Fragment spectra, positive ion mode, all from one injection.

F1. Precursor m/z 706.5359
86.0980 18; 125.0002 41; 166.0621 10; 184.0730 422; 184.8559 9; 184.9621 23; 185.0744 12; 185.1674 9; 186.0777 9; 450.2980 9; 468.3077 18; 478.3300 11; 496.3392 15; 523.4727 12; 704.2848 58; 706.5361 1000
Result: Lipid: PC 30:0 (C38H76NO8P, [M+H]+). RT = 5.9 min.
Peak assignments: 125.0002 = C2H6O4P+; 184.0730 = C5H15NO4P+; 468.3077 = C22H47NO7P+; 706.5361 = precursor

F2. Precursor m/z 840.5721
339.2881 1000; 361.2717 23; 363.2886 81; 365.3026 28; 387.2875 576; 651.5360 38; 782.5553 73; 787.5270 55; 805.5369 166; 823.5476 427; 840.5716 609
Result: C46H83NO10P+; most likely C46H79O10P as [M+NH4]+. No structure assigned. Likely class: Glycerophospholipids. (p = 0.99). RT = 5.6 min.
Peak assignments: 339.2881 = C21H39O3+; 363.2886 = C23H39O3+; 387.2875 = C25H39O3+; 787.5270 = C46H76O8P+ (loss of 2 H2O + NH3); 805.5369 = C46H78O9P+ (loss of H2O + NH3); 823.5476 = C46H80O10P+ (loss of NH3); 840.5716 = precursor

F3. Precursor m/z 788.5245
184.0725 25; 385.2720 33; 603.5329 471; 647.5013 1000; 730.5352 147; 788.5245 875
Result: Level 3: PE 40:8 | C45H74NO8P | [M+H]+. Sum composition; the individual chains are not resolved. RT = 6.0 min.
Peak assignments: 603.5329 = C39H71O4+ (loss of C6H4NO4P); 788.5245 = precursor

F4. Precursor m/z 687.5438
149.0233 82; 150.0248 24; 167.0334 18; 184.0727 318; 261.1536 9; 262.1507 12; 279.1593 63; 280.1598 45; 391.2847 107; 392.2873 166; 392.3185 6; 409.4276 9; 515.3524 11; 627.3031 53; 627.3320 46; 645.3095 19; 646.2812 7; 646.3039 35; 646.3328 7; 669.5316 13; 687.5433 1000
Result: sphingomyelin; SM 33:2;O2; C38H75N2O6P; [M+H]+. RT = 4.9 min.
Peak assignments: 149.0233 = C8H5O3+; 184.0727 = C5H15NO4P+; 687.5433 = precursor

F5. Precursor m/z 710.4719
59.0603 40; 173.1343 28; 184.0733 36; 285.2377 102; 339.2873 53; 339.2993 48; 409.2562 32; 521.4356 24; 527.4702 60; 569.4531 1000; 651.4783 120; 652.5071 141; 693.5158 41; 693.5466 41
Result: Lipid: PE 34:5 (C39H68NO8P, [M+H]+). RT = 5.3 min.
Peak assignments: 339.2873 = C21H39O3+

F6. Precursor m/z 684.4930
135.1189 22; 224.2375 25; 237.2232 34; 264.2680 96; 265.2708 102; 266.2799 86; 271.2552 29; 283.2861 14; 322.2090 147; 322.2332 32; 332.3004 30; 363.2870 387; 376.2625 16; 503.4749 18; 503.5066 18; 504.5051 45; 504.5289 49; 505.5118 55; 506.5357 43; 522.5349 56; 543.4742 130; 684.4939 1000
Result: C38H71NO7P+; most likely C38H70NO7P as [M+H]+. No structure assigned. Likely class: Glycerophospholipids. (p = 0.94). RT = 6.1 min.
Peak assignments: 224.2375 = C15H30N+; 264.2680 = C18H34N+; 363.2870 = C23H39O3+; 543.4742 = C36H63O3+ (loss of C2H8NO4P); 684.4939 = precursor

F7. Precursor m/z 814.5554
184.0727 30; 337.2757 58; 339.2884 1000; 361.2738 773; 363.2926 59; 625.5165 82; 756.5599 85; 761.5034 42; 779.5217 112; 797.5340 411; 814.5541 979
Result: C44H81NO10P+; most likely C44H77O10P as [M+NH4]+. No structure assigned. Likely class: Glycerophospholipids. (p = 0.99). RT = 5.3 min.
Peak assignments: 339.2884 = C21H39O3+; 361.2738 = C23H37O3+; 779.5217 = C44H76O9P+ (loss of H2O + NH3); 797.5340 = C44H78O10P+ (loss of NH3); 814.5541 = precursor

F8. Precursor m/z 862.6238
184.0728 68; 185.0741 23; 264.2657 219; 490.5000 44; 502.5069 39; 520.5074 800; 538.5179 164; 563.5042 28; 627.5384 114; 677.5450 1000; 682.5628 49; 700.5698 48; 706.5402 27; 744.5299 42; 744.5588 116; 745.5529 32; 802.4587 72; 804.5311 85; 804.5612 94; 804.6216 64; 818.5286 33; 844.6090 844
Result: C46H88NO13+; most likely C46H87NO13 as [M+H]+. No structure assigned. Likely class: Sphingolipids. (p = 0.95). RT = 5.9 min.
Peak assignments: 490.5000 = C33H64NO+; 520.5074 = C34H66NO2+; 538.5179 = C34H68NO3+; 682.5628 = C40H76NO7+ (loss of C6H12O6); 700.5698 = C40H78NO8+ (loss of C6H10O5); 744.5588 = C41H78NO10+ (loss of C5H10O3); 804.6216 = C44H86NO11+ (loss of C2H2O2); 844.6090 = C46H86NO12+ (loss of H2O)

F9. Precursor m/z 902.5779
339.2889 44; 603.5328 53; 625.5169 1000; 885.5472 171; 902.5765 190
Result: C47H85NO13P+; most likely C47H81O13P as [M+NH4]+. No structure assigned. Likely class: Glycerophospholipids. (p = 1.00). RT = 5.4 min.
Peak assignments: 339.2889 = C21H39O3+; 603.5328 = C39H71O4+; 885.5472 = C47H82O13P+ (loss of NH3); 902.5765 = precursor

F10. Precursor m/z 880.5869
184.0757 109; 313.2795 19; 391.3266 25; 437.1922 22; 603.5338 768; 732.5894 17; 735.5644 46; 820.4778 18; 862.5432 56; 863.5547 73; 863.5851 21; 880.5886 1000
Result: Lipid: PI 36:2 (C45H83O13P, [M+NH4]+). RT = 6.0 min.
Peak assignments: 603.5338 = C39H71O4+; 880.5886 = precursor

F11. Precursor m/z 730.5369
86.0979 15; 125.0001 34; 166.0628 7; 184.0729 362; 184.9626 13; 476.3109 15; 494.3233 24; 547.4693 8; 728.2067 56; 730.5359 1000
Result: Lipid: PC 32:2 (C40H76NO8P, [M+H]+). RT = 5.7 min.
Peak assignments: 125.0001 = C2H6O4P+; 184.0729 = C5H15NO4P+; 476.3109 = C24H47NO6P+; 494.3233 = C24H49NO7P+; 730.5359 = precursor

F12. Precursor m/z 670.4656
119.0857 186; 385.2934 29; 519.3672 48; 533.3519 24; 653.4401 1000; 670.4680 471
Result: Ion formula probably C40H64NO7+. (p = 0.87). RT = 5.4 min.
Peak assignments: 119.0857 = C9H11+; 519.3672 = C31H51O6+ (loss of C9H13NO); 653.4401 = C40H61O7+ (loss of NH3); 670.4680 = precursor

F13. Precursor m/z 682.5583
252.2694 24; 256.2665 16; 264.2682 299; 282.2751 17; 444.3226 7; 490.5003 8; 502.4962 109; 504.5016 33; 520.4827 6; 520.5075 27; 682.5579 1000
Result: Composition C40H76NO7+; not identified further. Likely class: Sphingolipids. (p = 1.00). RT = 6.2 min.
Peak assignments: 252.2694 = C17H34N+; 264.2682 = C18H34N+; 502.4962 = C34H64NO+ (loss of C6H12O6); 520.5075 = C34H66NO2+ (loss of C6H10O5); 682.5579 = precursor

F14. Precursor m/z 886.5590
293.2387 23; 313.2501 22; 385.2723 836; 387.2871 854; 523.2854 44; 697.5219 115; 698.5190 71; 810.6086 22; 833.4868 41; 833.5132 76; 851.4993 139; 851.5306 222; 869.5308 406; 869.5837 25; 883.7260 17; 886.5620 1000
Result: C50H81NO10P+; most likely C50H77O10P as [M+NH4]+. No structure assigned. Likely class: Glycerophospholipids. (p = 0.96). RT = 5.0 min.
Peak assignments: 387.2871 = C25H39O3+; 833.5132 = C50H74O8P+ (loss of 2 H2O + NH3); 869.5308 = C50H78O10P+ (loss of NH3); 886.5620 = precursor

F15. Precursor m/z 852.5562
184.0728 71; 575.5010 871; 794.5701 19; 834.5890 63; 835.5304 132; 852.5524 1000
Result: Lipid: PI 34:2 (C43H79O13P, [M+NH4]+). RT = 5.3 min.
Peak assignments: 575.5010 = C37H67O4+; 835.5304 = C43H80O13P+ (loss of NH3); 852.5524 = precursor

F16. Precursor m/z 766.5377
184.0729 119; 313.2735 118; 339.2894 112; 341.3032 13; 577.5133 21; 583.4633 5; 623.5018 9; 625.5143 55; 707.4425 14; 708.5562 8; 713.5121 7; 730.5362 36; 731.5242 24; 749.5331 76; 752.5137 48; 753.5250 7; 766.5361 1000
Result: The ion is best explained as C43H77NO8P+. RT = 5.6 min.
Peak assignments: 184.0729 = C5H15NO4P+; 313.2735 = C19H37O3+; 339.2894 = C21H39O3+; 341.3032 = C21H41O3+; 713.5121 = C40H74O8P+ (loss of C3H3N); 731.5242 = C43H74NO6P+•; 749.5331 = C43H76NO7P+•; 766.5361 = precursor

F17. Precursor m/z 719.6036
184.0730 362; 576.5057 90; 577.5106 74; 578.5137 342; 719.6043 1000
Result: SM 35:0;O2, C40H83N2O6P, [M+H]+; sphingomyelin by its class-specific fragments. RT = 6.3 min.
Peak assignments: 184.0730 = C5H15NO4P+; 719.6043 = precursor

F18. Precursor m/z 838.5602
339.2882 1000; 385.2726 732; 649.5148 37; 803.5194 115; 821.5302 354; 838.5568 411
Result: Ion formula probably C46H81NO10P+. RT = 5.2 min.
Peak assignments: 339.2882 = C21H39O3+; 803.5194 = C46H76O9P+ (loss of H2O + NH3); 821.5302 = C46H78O10P+ (loss of NH3); 838.5568 = precursor

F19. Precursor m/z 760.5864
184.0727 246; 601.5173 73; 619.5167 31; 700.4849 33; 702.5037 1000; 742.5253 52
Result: C42H83NO8P+; most likely C42H82NO8P as [M+H]+. No structure assigned. Likely class: Glycerophospholipids. (p = 0.91). RT = 5.1 min.
Peak assignments: 184.0727 = C5H15NO4P+; 601.5173 = C39H69O4+ (loss of C3H14NO4P); 702.5037 = C38H73NO8P+ (loss of C4H10)

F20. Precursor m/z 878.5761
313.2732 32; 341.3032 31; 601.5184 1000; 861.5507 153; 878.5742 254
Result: PI 36:3, C45H81O13P, [M+NH4]+; phosphatidylinositol by its class-specific fragments. Sum composition; the individual chains are not resolved. RT = 5.8 min.
Peak assignments: 601.5184 = C39H69O4+; 861.5507 = C45H82O13P+ (loss of NH3); 878.5742 = precursor

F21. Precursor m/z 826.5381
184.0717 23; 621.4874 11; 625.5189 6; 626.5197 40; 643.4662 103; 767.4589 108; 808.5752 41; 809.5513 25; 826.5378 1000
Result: C46H78NNaO8P+; most likely C46H78NO8P as [M+Na]+. No structure assigned. Likely class: Glycerophospholipids. (p = 0.97). RT = 5.6 min.
Peak assignments: 767.4589 = C43H69NaO8P+ (loss of C3H9N); 826.5378 = precursor

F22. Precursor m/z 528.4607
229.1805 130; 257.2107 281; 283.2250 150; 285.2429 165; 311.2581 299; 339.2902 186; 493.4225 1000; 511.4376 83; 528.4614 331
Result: Fragments are those of a diacylglycerol. Mass fits DG 28:1, C31H58O5, as [M+NH4]+. Only the total of carbons and double bonds is known. RT = 6.2 min.
Peak assignments: 229.1805 = C13H25O3+; 257.2107 = C15H29O3+; 283.2250 = C17H31O3+; 285.2429 = C17H33O3+; 311.2581 = C19H35O3+; 339.2902 = C21H39O3+ (loss of C10H23NO2); 493.4225 = C31H57O4+ (loss of H2O + NH3); 511.4376 = C31H59O5+ (loss of NH3); 528.4614 = precursor

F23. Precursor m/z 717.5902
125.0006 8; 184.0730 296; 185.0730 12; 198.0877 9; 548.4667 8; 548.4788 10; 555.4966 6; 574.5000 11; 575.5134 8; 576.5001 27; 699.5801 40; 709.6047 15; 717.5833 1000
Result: Level 3: SM 35:1;O2 | C40H81N2O6P | [M+H]+. RT = 5.8 min.
Peak assignments: 184.0730 = C5H15NO4P+; 699.5801 = C40H80N2O5P+ (loss of H2O); 717.5833 = precursor

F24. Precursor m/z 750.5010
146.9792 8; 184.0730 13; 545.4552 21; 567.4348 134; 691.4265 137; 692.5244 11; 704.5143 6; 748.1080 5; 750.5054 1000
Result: C40H74NNaO8P+; most likely C40H74NO8P as [M+Na]+. No structure assigned. Likely class: Glycerophospholipids. (p = 0.98). RT = 5.3 min.
Peak assignments: 691.4265 = C37H65NaO8P+ (loss of C3H9N); 750.5054 = precursor

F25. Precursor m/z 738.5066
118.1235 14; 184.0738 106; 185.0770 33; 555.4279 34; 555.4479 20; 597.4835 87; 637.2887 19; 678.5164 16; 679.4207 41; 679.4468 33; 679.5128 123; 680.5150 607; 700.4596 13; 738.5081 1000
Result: Composition C41H73NO8P+; not identified further. Likely class: Glycerophospholipids. (p = 0.92). RT = 5.2 min.
Peak assignments: 184.0738 = C5H15NO4P+; 680.5150 = C40H73O6P+•; 738.5081 = precursor

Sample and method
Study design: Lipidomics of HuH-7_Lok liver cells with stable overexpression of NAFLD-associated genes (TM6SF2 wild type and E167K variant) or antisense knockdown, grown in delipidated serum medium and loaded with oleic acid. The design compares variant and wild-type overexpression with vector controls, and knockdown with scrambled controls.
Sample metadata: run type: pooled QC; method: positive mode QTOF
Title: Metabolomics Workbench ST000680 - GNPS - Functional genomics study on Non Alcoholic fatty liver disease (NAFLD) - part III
